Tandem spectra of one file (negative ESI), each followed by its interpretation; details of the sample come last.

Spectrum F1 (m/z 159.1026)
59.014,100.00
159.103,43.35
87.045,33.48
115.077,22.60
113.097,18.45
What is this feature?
Ion formula C8H15O3-; adduct and structure open. tR 73 s. Energy setting: 57.
Peaks:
- 59.014 C2H3O2- loss of C6H12O
- 87.045 C4H7O2- loss of C4H8O
- 113.097 C7H13O- loss of CH2O2
- 115.077 C6H11O2- loss of C2H4O
- 159.103 C8H15O3- precursor

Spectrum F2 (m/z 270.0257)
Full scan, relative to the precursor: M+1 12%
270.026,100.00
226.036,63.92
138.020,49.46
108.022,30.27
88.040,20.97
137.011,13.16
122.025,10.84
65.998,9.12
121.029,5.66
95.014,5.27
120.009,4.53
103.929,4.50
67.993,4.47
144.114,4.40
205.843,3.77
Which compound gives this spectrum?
Ion C10H8NO8-, likely [M-H]- of C10H9NO8; structure open. Likely class: Benzene and substituted derivatives. tR 73 s. Energy setting: 57.
Peaks:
- 65.998 C3NO-
- 95.014 C5H3O2- loss of C5H5NO6
- 108.022 C6H4O2-•
- 121.029 C7H5O2- loss of C3H3NO6
- 122.025 C6H4NO2- loss of C4H4O6
- 138.020 C6H4NO3- loss of C4H4O5
- 226.036 C9H8NO6- loss of CO2
- 270.026 C10H8NO8- precursor

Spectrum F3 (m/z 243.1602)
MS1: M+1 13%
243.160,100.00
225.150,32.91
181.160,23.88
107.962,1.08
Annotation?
Ion C13H23O4-, likely [M-H]- of C13H24O4; structure open. Likely class: Fatty Acyls. tR 75 s. Energy setting: 57.
Peaks:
- 181.160 C12H21O- loss of CH2O3
- 225.150 C13H21O3- loss of H2O
- 243.160 C13H23O4- precursor

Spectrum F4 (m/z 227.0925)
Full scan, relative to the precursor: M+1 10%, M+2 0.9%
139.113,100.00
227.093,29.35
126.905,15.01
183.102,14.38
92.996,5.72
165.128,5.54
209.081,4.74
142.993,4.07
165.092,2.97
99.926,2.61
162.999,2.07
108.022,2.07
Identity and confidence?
Ion C11H15O5-, likely [M-H]- of C11H16O5; structure open. tR 77 s. Energy setting: 57.
Peaks:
- 139.113 C9H15O- loss of C2O4
- 183.102 C10H15O3- loss of CO2
- 209.081 C11H13O4- loss of H2O
- 227.093 C11H15O5- precursor

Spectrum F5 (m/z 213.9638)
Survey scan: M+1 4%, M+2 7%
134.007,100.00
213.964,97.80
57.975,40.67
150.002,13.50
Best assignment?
Ion C7H4NO3S2-, likely [M-H]- of C7H5NO3S2; structure open. Likely class: Benzothiazoles. tR 77 s. Energy setting: 57.
Peaks:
- 57.975 CNS- loss of C6H4O3S
- 134.007 C7H4NS- loss of SO3
- 150.002 C7H4NOS- loss of O2S
- 213.964 C7H4NO3S2- precursor
Possible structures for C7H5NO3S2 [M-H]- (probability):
- 2-Benzothiazolesulfonic acid, O=S(=O)(O)c1nc2ccccc2s1 (50%)
- not listed (50%)

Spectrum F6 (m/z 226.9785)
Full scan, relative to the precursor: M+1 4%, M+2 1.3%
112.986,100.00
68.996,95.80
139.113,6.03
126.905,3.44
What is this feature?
Ion formula C4HF6O4-; adduct and structure open. tR 78 s. Energy setting: 57.
Peaks:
- 68.996 CF3- loss of C3HF3O4
- 112.986 C2F3O2- loss of C2HF3O2

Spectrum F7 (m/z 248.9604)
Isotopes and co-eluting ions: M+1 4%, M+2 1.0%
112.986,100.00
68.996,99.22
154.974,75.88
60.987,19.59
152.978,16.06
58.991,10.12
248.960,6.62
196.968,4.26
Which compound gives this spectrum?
Ion formula C4F6NaO4-; adduct and structure open. Another ion of the same compound would help confirm this. tR 78 s. Energy setting: 57.
Peaks:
- 68.996 CF3- loss of C3F3NaO4
- 112.986 C2F3O2- loss of C2F3NaO2
- 154.974 C2F4NaO2- loss of C2F2O2
- 248.960 C4F6NaO4- precursor

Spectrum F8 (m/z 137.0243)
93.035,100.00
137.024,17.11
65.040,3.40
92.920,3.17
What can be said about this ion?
Ion C7H5O3-, likely [M-H]- of C7H6O3; structure open. tR 80 s. Energy setting: 57.
Peaks:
- 93.035 C6H5O- loss of CO2
- 137.024 C7H5O3- precursor
Possible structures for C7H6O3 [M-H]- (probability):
- Salicylic acid, O=C(O)c1ccccc1O (49%)
- 4-Hydroxybenzoic acid, O=C(O)c1ccc(O)cc1 (18%)
- not listed (33%)

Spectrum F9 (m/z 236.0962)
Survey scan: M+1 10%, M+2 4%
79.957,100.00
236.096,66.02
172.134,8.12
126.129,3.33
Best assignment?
Ion C9H18NO4S-, likely [M-H]- of C9H19NO4S; structure open. tR 81 s. Energy setting: 57.
Peaks:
- 172.134 C9H18NO2- loss of O2S
- 236.096 C9H18NO4S- precursor
Possible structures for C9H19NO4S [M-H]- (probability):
- (dibutylamino)-oxomethanesulfonic acid, CCCCN(CCCC)C(=O)S(=O)(=O)O (11%)
- not listed (89%)

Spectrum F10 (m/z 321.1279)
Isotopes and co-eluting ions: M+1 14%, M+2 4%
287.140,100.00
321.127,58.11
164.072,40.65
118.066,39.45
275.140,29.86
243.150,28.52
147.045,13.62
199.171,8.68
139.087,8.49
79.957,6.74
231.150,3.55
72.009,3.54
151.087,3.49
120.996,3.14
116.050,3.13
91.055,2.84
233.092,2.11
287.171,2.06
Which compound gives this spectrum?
Ion C16H21N2O3S-, likely [M-H]- of C16H22N2O3S; structure open. Likely class: Carboxylic acids and derivatives. tR 82 s. Energy setting: 57.
Peaks:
- 118.066 C8H8N-
- 139.087 C7H11N2O- loss of C9H10O2S
- 147.045 C9H7O2- loss of C7H14N2OS
- 164.072 C9H10NO2- loss of C7H11NOS
- 243.150 C15H19N2O- loss of CH2O2S
- 275.140 C15H19N2O3- loss of CH2S
- 287.140 C16H19N2O3- loss of H2S
- 321.127 C16H21N2O3S- precursor
Possible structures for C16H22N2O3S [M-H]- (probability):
- CC(C)C1NC(C(=O)NC(Cc2ccccc2)C(=O)O)CS1 (in silico) (14%)
- CCCC1NC(C(=O)NC(Cc2ccccc2)C(=O)O)CS1 (in silico) (3%)
- not listed (83%)

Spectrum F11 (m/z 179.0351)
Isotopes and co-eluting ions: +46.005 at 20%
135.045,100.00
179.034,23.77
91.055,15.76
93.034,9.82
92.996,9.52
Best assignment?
Ion C9H7O4-, likely [M-H]- of C9H8O4; structure open. tR 82 s. Energy setting: 57.
Peaks:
- 91.055 C7H7- loss of C2O4
- 93.034 C6H5O- loss of C3H2O3
- 135.045 C8H7O2- loss of CO2
- 179.034 C9H7O4- precursor
Possible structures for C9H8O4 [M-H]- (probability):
- Caffeic acid, O=C(O)C=Cc1ccc(O)c(O)c1 (14%)
- Phenylmalonic acid, O=C(O)C(C(=O)O)c1ccccc1 (8%)
- Umbellic acid, O=C(O)C=Cc1ccc(O)cc1O (5%)
- 3,5-Dihydroxycinnamic acid, O=C(O)C=Cc1cc(O)cc(O)c1 (5%)
- not listed (68%)

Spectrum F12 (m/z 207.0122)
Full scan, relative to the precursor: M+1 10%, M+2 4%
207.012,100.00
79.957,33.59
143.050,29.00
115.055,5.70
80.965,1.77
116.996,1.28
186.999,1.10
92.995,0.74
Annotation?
Ion formula C10H7O3S-; adduct and structure open. tR 84 s. Energy setting: 57.
Peaks:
- 80.965 HO3S- loss of C10H6
- 115.055 C9H7- loss of CO3S
- 143.050 C10H7O- loss of O2S
- 207.012 C10H7O3S- precursor

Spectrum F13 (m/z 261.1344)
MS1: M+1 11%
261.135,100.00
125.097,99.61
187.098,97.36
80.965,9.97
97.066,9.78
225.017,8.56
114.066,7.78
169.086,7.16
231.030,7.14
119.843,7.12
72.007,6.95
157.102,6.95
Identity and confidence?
Ion formula C12H21O6-; adduct and structure open. Likely class: Hydroxy acids and derivatives. tR 84 s. Energy setting: 57.
Peaks:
- 97.066 C6H9O- loss of C6H12O5
- 125.097 C8H13O- loss of C4H8O5
- 169.086 C9H13O3- loss of C3H8O3
- 187.098 C9H15O4- loss of C3H6O2
- 261.135 C12H21O6- precursor

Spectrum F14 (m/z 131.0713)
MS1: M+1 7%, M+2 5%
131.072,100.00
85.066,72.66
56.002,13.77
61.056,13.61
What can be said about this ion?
Ion formula C6H11O3-; adduct and structure open. tR 87 s. Energy setting: 57.
Peaks:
- 85.066 C5H9O- loss of CH2O2
- 131.072 C6H11O3- precursor

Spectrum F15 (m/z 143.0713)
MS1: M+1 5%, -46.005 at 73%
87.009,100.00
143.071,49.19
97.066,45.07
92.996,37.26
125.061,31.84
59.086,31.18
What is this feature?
Ion formula C7H11O3-; adduct and structure open. tR 88 s. Energy setting: 57.
Peaks:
- 59.086 C4H11- loss of C3O3
- 87.009 C3H3O3- loss of C4H8
- 97.066 C6H9O- loss of CH2O2
- 125.061 C7H9O2- loss of H2O
- 143.071 C7H11O3- precursor

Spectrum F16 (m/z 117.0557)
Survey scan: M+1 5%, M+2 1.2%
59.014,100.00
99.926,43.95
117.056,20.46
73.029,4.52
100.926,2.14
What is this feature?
Ion formula C5H9O3-; adduct and structure open. tR 92 s. Energy setting: 57.
Peaks:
- 59.014 C2H3O2- loss of C3H6O
- 73.029 C3H5O2- loss of C2H4O
- 117.056 C5H9O3- precursor

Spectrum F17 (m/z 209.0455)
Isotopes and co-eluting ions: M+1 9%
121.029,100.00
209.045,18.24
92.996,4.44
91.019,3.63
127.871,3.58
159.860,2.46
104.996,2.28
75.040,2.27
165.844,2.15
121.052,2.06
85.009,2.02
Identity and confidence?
Ion C10H9O5-, likely [M-H]- of C10H10O5; structure open. Likely class: Benzene and substituted derivatives. tR 99 s. Energy setting: 57.
Peaks:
- 121.029 C7H5O2- loss of C3H4O3
- 209.045 C10H9O5- precursor
Possible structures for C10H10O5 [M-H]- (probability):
- 4-[(2-hydroxyethoxy)carbonyl]benzoic acid, O=C(O)c1ccc(C(=O)OCCO)cc1 (45%)
- O=C1OCCOC(O)(O)c2ccc1cc2 (3%)
- not listed (52%)

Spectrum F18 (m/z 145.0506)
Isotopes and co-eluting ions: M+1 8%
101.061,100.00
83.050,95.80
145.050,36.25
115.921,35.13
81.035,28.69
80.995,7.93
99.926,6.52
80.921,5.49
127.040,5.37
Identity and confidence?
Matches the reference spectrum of adipic acid. Formula C6H10O4, ion [M-H]-, structure O=C(O)CCCCC(=O)O. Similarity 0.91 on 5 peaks. tR 120 s. Energy setting: 57.
Peaks:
- 81.035 C5H5O- loss of CH2O2 + H2O
- 83.050 C5H7O- loss of CH2O3
- 101.061 C5H9O2- loss of CO2
- 127.040 C6H7O3- loss of H2O
- 145.050 C6H9O4- precursor

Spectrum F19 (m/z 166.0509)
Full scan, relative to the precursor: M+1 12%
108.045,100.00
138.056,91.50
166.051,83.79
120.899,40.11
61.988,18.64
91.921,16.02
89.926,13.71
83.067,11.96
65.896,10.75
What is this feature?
Ion formula C8H8NO3-; adduct and structure open. Likely class: Pyridines and derivatives. tR 123 s. Energy setting: 57.
Peaks:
- 108.045 C6H6NO- loss of C2H2O2
- 138.056 C7H8NO2- loss of CO
- 166.051 C8H8NO3- precursor

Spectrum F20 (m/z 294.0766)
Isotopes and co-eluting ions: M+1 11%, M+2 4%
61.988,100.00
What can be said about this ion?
Ion formula C9H16N3O6S-; adduct and structure open. tR 133 s. Energy setting: 57.

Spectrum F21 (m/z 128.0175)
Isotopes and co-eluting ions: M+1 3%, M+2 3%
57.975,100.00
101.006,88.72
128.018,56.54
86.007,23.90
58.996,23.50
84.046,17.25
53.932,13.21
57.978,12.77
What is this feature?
Ion C5H6NOS-, likely [M-H]- of C5H7NOS; structure open. tR 148 s. Energy setting: 57.
Peaks:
- 57.975 CNS- loss of C4H6O
- 58.996 C2H3S- loss of C3H3NO
- 84.046 C4H6NO- loss of CS
- 86.007 C3H4NS- loss of C2H2O
- 101.006 C4H5OS- loss of HCN
- 128.018 C5H6NOS- precursor
Possible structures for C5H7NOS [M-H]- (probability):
- 3-oxobutan-2-yl thiocyanate, CC(=O)C(C)SC#N (10%)
- not listed (90%)

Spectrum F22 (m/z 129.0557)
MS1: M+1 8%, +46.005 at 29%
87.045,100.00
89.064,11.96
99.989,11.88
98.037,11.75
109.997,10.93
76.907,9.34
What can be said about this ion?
Ion formula C6H9O3-; adduct and structure open. tR 153 s. Energy setting: 57.
Peaks:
- 87.045 C4H7O2- loss of C2H2O

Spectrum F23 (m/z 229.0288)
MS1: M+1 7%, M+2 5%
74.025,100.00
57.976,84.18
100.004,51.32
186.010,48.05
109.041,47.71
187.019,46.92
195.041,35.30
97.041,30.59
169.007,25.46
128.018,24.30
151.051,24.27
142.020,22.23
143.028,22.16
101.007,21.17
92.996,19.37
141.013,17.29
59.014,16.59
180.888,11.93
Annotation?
Ion formula C8H9N2O4S-; adduct and structure open. Likely class: Carboxylic acids and derivatives. tR 165 s. Energy setting: 57.
Peaks:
- 57.976 CNS- loss of C7H9NO4
- 59.014 C2H3O2- loss of C6H6N2O2S
- 74.025 C2H4NO2- loss of C6H5NO2S
- 97.041 C4H5N2O- loss of C4H4O3S
- 100.004 C3H2NO3- loss of C5H7NOS
- 109.041 C5H5N2O- loss of C3H4O3S
- 128.018 C5H6NOS- loss of C3H3NO3
- 141.013 C5H5N2OS- loss of C3H4O3
- 142.020 C5H6N2OS-•
- 143.028 C5H7N2OS- loss of C3H2O3
- 151.051 C7H7N2O2- loss of CH2O2S
- 186.010 C6H6N2O3S-•
- 187.019 C6H7N2O3S- loss of C2H2O
- 195.041 C8H7N2O4- loss of H2S

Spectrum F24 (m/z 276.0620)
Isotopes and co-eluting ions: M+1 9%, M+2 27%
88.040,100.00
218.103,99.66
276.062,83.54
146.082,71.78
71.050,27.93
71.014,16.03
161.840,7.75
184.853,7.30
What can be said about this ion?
Ion formula C9H16ClNNaO5-; adduct and structure open. Another ion of the same compound would help confirm this. tR 199 s. Energy setting: 57.
Peaks:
- 71.014 C3H3O2-
- 71.050 C4H7O-
- 88.040 C3H6NO2- loss of C6H10ClNaO3
- 146.082 C6H12NO3- loss of C3H4ClNaO2
- 218.103 C9H16NO5- loss of ClNa
- 276.062 C9H16ClNNaO5- precursor

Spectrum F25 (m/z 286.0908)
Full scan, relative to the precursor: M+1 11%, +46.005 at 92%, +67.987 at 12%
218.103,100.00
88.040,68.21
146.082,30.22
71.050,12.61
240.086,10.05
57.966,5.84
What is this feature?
Ion formula C10H17NNaO7-; adduct and structure open. Likely class: Organooxygen compounds. Another ion of the same compound would help confirm this. tR 200 s. Energy setting: 57.
Peaks:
- 71.050 C4H7O-
- 88.040 C3H6NO2- loss of C7H11NaO5
- 146.082 C6H12NO3- loss of C4H5NaO4
- 218.103 C9H16NO5- loss of CHNaO2
- 240.086 C9H15NNaO5- loss of CH2O2

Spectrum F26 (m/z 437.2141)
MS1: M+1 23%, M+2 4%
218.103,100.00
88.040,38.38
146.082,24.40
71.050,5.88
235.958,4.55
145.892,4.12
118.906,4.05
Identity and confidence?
Ion formula C18H33N2O10-; adduct and structure open. Likely class: Organooxygen compounds. tR 203 s. Energy setting: 57.
Peaks:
- 71.050 C4H7O-
- 88.040 C3H6NO2-
- 146.082 C6H12NO3-
- 218.103 C9H16NO5-

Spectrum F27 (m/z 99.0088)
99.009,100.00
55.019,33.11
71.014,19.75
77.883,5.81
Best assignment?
Ion C4H3O3-, likely [M-H]- of C4H4O3; structure open. tR 230 s. Energy setting: 57.
Peaks:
- 55.019 C3H3O- loss of CO2
- 71.014 C3H3O2- loss of CO
- 99.009 C4H3O3- precursor
Possible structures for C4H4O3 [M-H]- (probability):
- Succinic anhydride, O=C1CCC(=O)O1 (39%)
- 4-oxooxetane-2-carbaldehyde, O=CC1CC(=O)O1 (11%)
- not listed (50%)

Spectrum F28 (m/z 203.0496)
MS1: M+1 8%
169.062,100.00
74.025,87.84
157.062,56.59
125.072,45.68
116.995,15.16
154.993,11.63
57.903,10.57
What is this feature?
Ion C7H11N2O3S-; neutral C7H12N2O3S, RDBE 3; structure open. tR 243 s. Energy setting: 57.
Peaks:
- 74.025 C2H4NO2- loss of C5H7NOS
- 125.072 C6H9N2O- loss of CH2O2S
- 157.062 C6H9N2O3- loss of CH2S
- 169.062 C7H9N2O3- loss of H2S

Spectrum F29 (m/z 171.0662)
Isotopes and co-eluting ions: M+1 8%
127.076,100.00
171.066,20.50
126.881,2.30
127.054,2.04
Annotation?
Ion C8H11O4-, likely [M-H]- of C8H12O4; structure open. tR 275 s. Energy setting: 57.
Peaks:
- 127.076 C7H11O2- loss of CO2
- 171.066 C8H11O4- precursor
Possible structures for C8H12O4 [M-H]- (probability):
- 1,3-Cyclohexanedicarboxylic acid, O=C(O)C1CCCC(C(=O)O)C1 (7%)
- 1,4-Cyclohexanedicarboxylic acid, O=C(O)C1CCC(C(=O)O)CC1 (4%)
- cyclohexane-1,1-dicarboxylic acid, O=C(O)C1(C(=O)O)CCCCC1 (4%)
- 1,2-Cyclohexanedicarboxylic acid, O=C(O)C1CCCCC1C(=O)O (4%)
- not listed (81%)

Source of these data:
Species: Homo sapiens
Acquired on: Thermo Q Exactive HF hybrid Orbitrap
Strain: A549
Time: 4 days
Material: A549 cells
Treatment: mock infection (DMEM only)
Sample metadata: genotype: Human
Title: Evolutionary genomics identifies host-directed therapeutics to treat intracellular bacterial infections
